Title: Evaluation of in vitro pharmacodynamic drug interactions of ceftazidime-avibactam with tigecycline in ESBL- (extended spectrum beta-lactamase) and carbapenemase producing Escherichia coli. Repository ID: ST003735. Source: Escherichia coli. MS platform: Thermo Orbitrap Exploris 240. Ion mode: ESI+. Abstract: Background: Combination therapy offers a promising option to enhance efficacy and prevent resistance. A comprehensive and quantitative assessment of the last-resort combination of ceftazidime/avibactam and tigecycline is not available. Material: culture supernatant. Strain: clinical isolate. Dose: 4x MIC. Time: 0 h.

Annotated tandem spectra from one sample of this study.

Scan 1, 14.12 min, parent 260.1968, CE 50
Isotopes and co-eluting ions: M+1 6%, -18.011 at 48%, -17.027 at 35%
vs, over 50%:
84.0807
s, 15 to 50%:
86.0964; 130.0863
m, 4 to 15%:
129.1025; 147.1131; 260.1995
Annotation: Putatively H-Lys-Leu-OH (C12H25N3O3, [M+H]+): CC(C)CC(NC(=O)C(N)CCCCN)C(=O)O The isomer Lysyl-Isoleucine (CCC(C)C(NC(=O)C(N)CCCCN)C(=O)O) fits about as well. Compound class: Organic acids and derivatives > Carboxylic acids and derivatives.
Peaks: 84.0807 C5H10N+ | 86.0964 C5H12N+ | 129.1025 C6H13N2O+ | 130.0863 C6H12NO2+ | 147.1131 C6H15N2O2+ | 260.1995 precursor

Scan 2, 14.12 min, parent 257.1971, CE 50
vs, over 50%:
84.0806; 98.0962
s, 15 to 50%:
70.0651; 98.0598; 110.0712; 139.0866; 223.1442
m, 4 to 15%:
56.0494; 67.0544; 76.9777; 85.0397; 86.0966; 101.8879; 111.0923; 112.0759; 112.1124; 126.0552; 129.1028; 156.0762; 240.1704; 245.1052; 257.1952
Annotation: Composition C12H25N4O2+; not identified further. Class: Carboxylic acids and derivatives. Estimated probability 0.93.
Peaks: 56.0494 C3H6N+ | 67.0544 C5H7+ | 70.0651 C4H8N+ | 84.0806 C5H10N+ | 85.0397 C3H5N2O+ | 86.0966 C5H12N+ | 98.0598 C5H8NO+ | 98.0962 C6H12N+ | 110.0712 C5H8N3+ | 111.0923 C6H11N2+ | 112.1124 C7H14N+ | 126.0552 C6H8NO2+ | 129.1028 C6H13N2O+ | 139.0866 C7H11N2O+ | 156.0762 C6H10N3O2+ | 240.1704 C12H22N3O2+ | 257.1952 precursor

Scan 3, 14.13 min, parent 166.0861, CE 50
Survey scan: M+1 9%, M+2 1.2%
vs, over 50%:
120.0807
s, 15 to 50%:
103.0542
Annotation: [M+H]+ of Phenylalanine (C9H11NO2); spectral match. c1cccc(CC(N)C(=O)O)c1. (Organic acids and derivatives > Carboxylic acids and derivatives).
Peaks: 103.0542 C8H7+ | 120.0807 C8H10N+

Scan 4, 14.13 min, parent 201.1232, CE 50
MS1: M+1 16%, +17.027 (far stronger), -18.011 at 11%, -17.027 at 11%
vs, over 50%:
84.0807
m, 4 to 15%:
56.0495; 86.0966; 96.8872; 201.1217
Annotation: Composition C9H17N2O3+; not identified further. Class: Carboxylic acids and derivatives. Estimated probability 0.98.
Peaks: 56.0495 C3H6N+ | 84.0807 C5H10N+ | 86.0966 C5H12N+ | 201.1217 precursor

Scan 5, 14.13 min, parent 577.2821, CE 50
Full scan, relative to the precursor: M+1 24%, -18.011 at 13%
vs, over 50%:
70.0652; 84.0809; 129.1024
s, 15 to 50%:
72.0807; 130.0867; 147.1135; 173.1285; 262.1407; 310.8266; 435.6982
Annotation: C23H41N6O11+; most likely C23H40N6O11 as [M+H]+. No structure assigned. Class: Carboxylic acids and derivatives. Estimated probability 0.98.
Peaks: 70.0652 C4H8N+ | 72.0807 C4H10N+ | 84.0809 C5H10N+ | 129.1024 C6H13N2O+ | 130.0867 C6H12NO2+ | 147.1135 C6H15N2O2+ | 173.1285 C8H17N2O2+
Possible structures for C23H40N6O11 [M+H]+ (probability): 0.16 CC(C)C(NC(=O)C(N)C(C)O)C(=O)NC(CC(=O)O)C(=O)NC(CC(=O)O)C(=O)NC(CCCCN)C(=O)O (in silico) | 0.84 none of these

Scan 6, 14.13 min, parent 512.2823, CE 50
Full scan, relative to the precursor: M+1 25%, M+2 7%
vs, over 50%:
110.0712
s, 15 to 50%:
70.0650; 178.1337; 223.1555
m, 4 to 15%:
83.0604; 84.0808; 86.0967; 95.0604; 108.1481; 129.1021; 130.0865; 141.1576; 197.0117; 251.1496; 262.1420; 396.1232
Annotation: C22H38N7O7+; most likely C22H37N7O7 as [M+H]+. No structure assigned. Class: Polypeptides. Estimated probability 0.97.
Peaks: 70.0650 C4H8N+ | 83.0604 C4H7N2+ | 84.0808 C5H10N+ | 86.0967 C5H12N+ | 95.0604 C5H7N2+ | 110.0712 C5H8N3+ | 129.1021 C6H13N2O+ | 130.0865 C6H12NO2+ | 178.1337 C10H16N3+ | 223.1555 C11H19N4O+
Possible structures for C22H37N7O7 [M+H]+ (probability): 0.06 CCC(C)C(NC(=O)C(N)Cc1cnc[nH]1)C(=O)NC(CCCCN)C(=O)NC(CC(=O)O)C(=O)O (in silico) | 0.04 CC(C)CC(NC(=O)C(N)Cc1cnc[nH]1)C(=O)NC(CCCCN)C(=O)NC(CC(=O)O)C(=O)O (in silico) | 0.90 none of these

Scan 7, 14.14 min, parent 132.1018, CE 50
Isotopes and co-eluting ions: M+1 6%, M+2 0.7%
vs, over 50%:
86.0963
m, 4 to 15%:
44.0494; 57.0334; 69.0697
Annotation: Formula C6H13NO2, ion [M+H]+. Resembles Leucine (CC(C)CC(N)C(=O)O) but not peak for peak; possibly an isomer. Ambiguous: Norleucine (CCCCC(N)C(=O)O) fits too. Belongs to Organic acids and derivatives / Carboxylic acids and derivatives.
Peaks: 44.0494 C2H6N+ | 69.0697 C5H9+ | 86.0963 C5H12N+

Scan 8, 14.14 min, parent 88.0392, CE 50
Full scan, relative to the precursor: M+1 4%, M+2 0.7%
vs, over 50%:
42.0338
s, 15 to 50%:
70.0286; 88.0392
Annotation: Composition C3H6NO2+; not identified further. Class: Carboxylic acids and derivatives. May be an in-source fragment. Estimated probability 1.00.
Peaks: 42.0338 C2H4N+ | 70.0286 C3H4NO+ | 88.0392 precursor

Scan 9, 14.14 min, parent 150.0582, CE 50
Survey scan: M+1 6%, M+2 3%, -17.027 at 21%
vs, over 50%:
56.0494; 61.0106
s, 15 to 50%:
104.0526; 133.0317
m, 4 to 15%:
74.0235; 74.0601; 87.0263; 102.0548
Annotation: [M+H]+, C5H11NO2S, CSCCC(N)C(=O)O, Methionine [level 2]. (Organic acids and derivatives > Carboxylic acids and derivatives).
Peaks: 56.0494 C3H6N+ | 61.0106 C2H5S+ | 74.0235 C2H4NO2+ | 74.0601 C3H8NO+ | 87.0263 C4H7S+ | 102.0548 C4H8NO2+ | 104.0526 C4H10NS+ | 133.0317 C5H9O2S+

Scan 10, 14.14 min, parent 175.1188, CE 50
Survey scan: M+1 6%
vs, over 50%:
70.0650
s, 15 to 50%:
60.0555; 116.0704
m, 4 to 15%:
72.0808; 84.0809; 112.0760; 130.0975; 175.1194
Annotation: [M+H]+, C6H14N4O2, N=C(N)NCCCC(N)C(=O)O, Arginine [level 2]. Class: Organic acids and derivatives / Carboxylic acids and derivatives.
Peaks: 70.0650 C4H8N+ | 72.0808 C4H10N+ | 116.0704 C5H10NO2+ from *CCCC(N)C(=O)O | 130.0975 C5H12N3O+ | 175.1194 precursor

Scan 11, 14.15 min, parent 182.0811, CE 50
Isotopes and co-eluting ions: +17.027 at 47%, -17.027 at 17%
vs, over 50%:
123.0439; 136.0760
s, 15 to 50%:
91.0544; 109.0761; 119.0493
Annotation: C9H11NO3, seen as [M+H]+; assigned to Tyrosine, NC(Cc1ccc(O)cc1)C(=O)O. Class: Carboxylic acids and derivatives. Estimated probability 0.93.
Peaks: 91.0544 C7H7+ benzyl/tropylium | 119.0493 C8H7O+ | 123.0439 C7H7O2+ | 136.0760 C8H10NO+ tyrosine immonium
Possible structures for C9H11NO3 [M+H]+ (probability): 0.93 Tyrosine, NC(Cc1ccc(O)cc1)C(=O)O | 0.07 none of these

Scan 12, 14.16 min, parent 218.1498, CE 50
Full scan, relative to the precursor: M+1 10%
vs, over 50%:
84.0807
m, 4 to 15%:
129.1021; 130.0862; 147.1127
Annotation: Composition C9H20N3O3+; not identified further. Class: Carboxylic acids and derivatives. Estimated probability 1.00.
Peaks: 84.0807 C5H10N+ | 129.1021 C6H13N2O+ | 130.0862 C6H12NO2+ | 147.1127 C6H15N2O2+

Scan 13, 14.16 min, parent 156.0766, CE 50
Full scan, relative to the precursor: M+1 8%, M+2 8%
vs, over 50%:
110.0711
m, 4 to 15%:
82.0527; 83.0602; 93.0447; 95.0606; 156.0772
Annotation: Neutral formula C6H9N3O2 ([M+H]+); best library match histidine, SMILES NC(Cc1cnc[nH]1)C(=O)O. Belongs to Carboxylic acids and derivatives.
Peaks: 83.0602 C4H7N2+ from *Cc1cnc[nH]1 | 93.0447 C5H5N2+ | 95.0606 C5H7N2+ | 110.0711 C5H8N3+ histidine immonium | 156.0772 precursor

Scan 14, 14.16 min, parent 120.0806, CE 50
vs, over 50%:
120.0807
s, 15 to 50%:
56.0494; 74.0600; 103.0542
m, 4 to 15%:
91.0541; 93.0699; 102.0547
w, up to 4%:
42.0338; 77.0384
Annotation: Composition C8H10N+; not identified further. May be an in-source fragment. Estimated probability 1.00.
Peaks: 42.0338 C2H4N+ | 56.0494 C3H6N+ | 77.0384 C6H5+ | 91.0541 C7H7+ | 93.0699 C7H9+ | 103.0542 C8H7+ | 120.0807 precursor

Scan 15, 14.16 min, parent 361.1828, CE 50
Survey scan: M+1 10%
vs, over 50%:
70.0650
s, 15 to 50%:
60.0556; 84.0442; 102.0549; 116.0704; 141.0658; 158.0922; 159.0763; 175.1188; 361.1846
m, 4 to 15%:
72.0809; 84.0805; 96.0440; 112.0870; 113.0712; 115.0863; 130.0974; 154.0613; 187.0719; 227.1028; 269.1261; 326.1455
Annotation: C13H25N6O6+; most likely C13H24N6O6 as [M+H]+. No structure assigned. Class: Polypeptides. Estimated probability 1.00.
Peaks: 70.0650 C4H8N+ | 72.0809 C4H10N+ | 84.0442 C4H6NO+ | 84.0805 C5H10N+ | 96.0440 C5H6NO+ | 102.0549 C4H8NO2+ | 112.0870 C5H10N3+ | 113.0712 C5H9N2O+ | 115.0863 C5H11N2O+ | 116.0704 C5H10NO2+ | 130.0974 C5H12N3O+ | 141.0658 C6H9N2O2+ | 154.0613 C6H8N3O2+ | 158.0922 C6H12N3O2+ | 159.0763 C6H11N2O3+ | 175.1188 C6H15N4O2+ | 326.1455 C13H20N5O5+ | 361.1846 precursor
Possible structures for C13H24N6O6 [M+H]+ (probability): 0.48 GER, NCC(=O)NC(CCC(=O)O)C(=O)NC(CCCN=C(N)N)C(=O)O | 0.52 none of these

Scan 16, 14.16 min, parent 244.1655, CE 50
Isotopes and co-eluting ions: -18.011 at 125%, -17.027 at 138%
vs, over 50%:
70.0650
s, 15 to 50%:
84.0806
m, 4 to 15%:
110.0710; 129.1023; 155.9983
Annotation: Composition C11H22N3O3+; not identified further. Class: Carboxylic acids and derivatives. May be an in-source fragment. Estimated probability 0.99.
Peaks: 70.0650 C4H8N+ | 84.0806 C5H10N+ | 110.0710 C5H8N3+ | 129.1023 C6H13N2O+

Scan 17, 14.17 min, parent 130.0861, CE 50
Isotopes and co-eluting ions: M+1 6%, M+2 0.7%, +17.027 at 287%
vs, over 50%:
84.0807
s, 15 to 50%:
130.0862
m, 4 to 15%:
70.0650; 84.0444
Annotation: Composition C6H12NO2+; not identified further. Class: Carboxylic acids and derivatives. May be an in-source fragment. Estimated probability 1.00.
Peaks: 70.0650 C4H8N+ | 84.0444 C4H6NO+ | 84.0807 C5H10N+ | 130.0862 precursor

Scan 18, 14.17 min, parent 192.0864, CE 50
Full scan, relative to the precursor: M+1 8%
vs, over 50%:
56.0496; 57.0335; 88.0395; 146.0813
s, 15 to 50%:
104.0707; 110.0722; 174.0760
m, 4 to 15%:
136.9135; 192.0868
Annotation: C7H14NO5+; most likely C7H13NO5 as [M+H]+. No structure assigned. Class: Carboxylic acids and derivatives. Estimated probability 0.97.
Peaks: 56.0496 C3H6N+ | 57.0335 C3H5O+ | 88.0395 C3H6NO2+ | 104.0707 C4H10NO2+ | 146.0813 C6H12NO3+ | 174.0760 C7H12NO4+ | 192.0868 precursor
Possible structures for C7H13NO5 [M+H]+ (probability): 0.34 CC1(C(=O)O)NC(CO)(CO)CO1 | 0.66 none of these

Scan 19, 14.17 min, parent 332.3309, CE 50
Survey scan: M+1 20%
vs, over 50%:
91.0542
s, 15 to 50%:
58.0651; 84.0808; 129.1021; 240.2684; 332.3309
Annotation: Composition C23H42N+; not identified further. Class: Benzene and substituted derivatives. Estimated probability 1.00.
Peaks: 58.0651 C3H8N+ | 84.0808 C5H10N+ | 91.0542 C7H7+ | 240.2684 C16H34N+ | 332.3309 precursor

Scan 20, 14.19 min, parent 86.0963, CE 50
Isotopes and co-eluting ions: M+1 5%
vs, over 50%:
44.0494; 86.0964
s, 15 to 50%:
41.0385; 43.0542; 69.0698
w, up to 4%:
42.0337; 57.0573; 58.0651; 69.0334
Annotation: Composition C5H12N+; not identified further. Estimated probability 1.00.
Peaks: 41.0385 C3H5+ | 42.0337 C2H4N+ | 43.0542 C3H7+ | 44.0494 C2H6N+ | 58.0651 C3H8N+ | 69.0698 C5H9+ | 86.0964 precursor
